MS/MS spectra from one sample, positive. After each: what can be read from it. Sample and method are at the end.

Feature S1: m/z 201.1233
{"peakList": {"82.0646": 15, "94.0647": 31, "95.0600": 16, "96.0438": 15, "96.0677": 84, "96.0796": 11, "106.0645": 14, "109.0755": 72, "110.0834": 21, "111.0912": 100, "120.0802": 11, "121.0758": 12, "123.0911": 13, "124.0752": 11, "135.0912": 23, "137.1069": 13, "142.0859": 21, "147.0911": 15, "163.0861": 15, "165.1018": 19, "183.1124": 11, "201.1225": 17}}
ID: Peaks explained: 111.0912 C6H11N2+, 109.0755 C6H9N2+. Composition C9H17N2O3+; not identified further. Confidence 0.99. Elutes at 105 s.

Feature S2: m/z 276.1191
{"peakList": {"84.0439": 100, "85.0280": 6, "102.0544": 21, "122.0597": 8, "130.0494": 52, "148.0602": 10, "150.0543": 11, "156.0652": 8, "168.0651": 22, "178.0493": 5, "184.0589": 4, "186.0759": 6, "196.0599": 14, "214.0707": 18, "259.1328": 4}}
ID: Assigned ions: 130.0494 C5H8NO3+, 84.0439 C4H6NO+. Composition C10H18N3O6+; not identified further. Confidence 1.00. Elutes at 106 s.

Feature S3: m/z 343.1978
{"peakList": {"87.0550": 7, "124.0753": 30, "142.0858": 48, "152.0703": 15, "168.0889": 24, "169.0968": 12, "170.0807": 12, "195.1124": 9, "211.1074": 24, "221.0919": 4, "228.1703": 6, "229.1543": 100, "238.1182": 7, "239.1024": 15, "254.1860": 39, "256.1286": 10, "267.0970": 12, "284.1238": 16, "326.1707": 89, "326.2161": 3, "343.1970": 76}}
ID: Composition C15H27N4O5+; not identified further. Confidence 0.94. Elutes at 107 s.

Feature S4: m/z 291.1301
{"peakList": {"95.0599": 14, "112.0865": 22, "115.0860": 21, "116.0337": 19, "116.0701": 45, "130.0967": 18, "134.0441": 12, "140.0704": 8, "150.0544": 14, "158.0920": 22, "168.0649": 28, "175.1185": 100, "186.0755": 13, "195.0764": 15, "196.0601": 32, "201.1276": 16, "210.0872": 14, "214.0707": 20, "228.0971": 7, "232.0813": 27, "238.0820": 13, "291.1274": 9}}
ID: Fragments: 196.0601 C9H10NO4+, 175.1185 C6H15N4O2+, 168.0649 C8H10NO3+, 116.0701 C5H10NO2+. Ion C10H19N4O6+, likely [M+H]+ of C10H18N4O6; structure open. Class: Carboxylic acids and derivatives. Confidence 0.95. Elutes at 107 s.

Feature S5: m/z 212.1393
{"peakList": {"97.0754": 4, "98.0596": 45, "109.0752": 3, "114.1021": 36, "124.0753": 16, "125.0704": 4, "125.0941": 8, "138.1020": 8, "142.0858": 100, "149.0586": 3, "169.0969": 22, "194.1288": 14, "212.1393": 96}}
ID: Peaks explained: 142.0858 C7H12NO2+, 98.0596 C5H8NO+. Composition C10H18N3O2+; not identified further. Confidence 0.99. Elutes at 108 s.

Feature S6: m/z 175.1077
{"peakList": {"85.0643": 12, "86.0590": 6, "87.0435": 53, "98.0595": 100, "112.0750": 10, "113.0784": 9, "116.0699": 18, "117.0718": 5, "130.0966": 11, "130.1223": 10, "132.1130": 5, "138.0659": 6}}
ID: Fragments: 116.0699 C5H10NO2+, 98.0595 C5H8NO+, 87.0435 C4H7O2+, 85.0643 C5H9O+. Ion C7H15N2O3+, likely [M+H]+ of C7H14N2O3; structure open. Confidence 0.99. Elutes at 108 s.

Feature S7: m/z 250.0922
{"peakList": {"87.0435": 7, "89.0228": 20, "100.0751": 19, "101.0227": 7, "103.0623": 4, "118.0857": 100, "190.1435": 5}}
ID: Assigned ions: 118.0857 C5H12NO2+, 101.0227 C4H5O3+, 100.0751 C5H10NO+, 89.0228 C3H5O3+, 87.0435 C4H7O2+. Ion formula probably C9H16NO7+. Confidence 0.54. Elutes at 109 s.

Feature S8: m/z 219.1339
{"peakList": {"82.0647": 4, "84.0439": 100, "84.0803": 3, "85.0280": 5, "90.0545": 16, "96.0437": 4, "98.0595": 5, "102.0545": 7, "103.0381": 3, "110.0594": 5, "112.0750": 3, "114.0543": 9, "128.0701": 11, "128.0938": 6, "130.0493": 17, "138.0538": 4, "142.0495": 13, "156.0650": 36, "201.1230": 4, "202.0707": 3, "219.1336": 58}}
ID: Assigned ions: 156.0650 C7H10NO3+, 84.0439 C4H6NO+. Composition C9H19N2O4+; not identified further. Confidence 1.00. Elutes at 109 s.

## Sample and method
Source: Sorghum bicolor
Mass spectrometer: Orbitrap Fusion
Sample: method: HSS T3 reversed-phase LC, positive ESI, Orbitrap Fusion; strain: accession PI29; material: root
Data set: Sorghum Root Metabolomics
Repository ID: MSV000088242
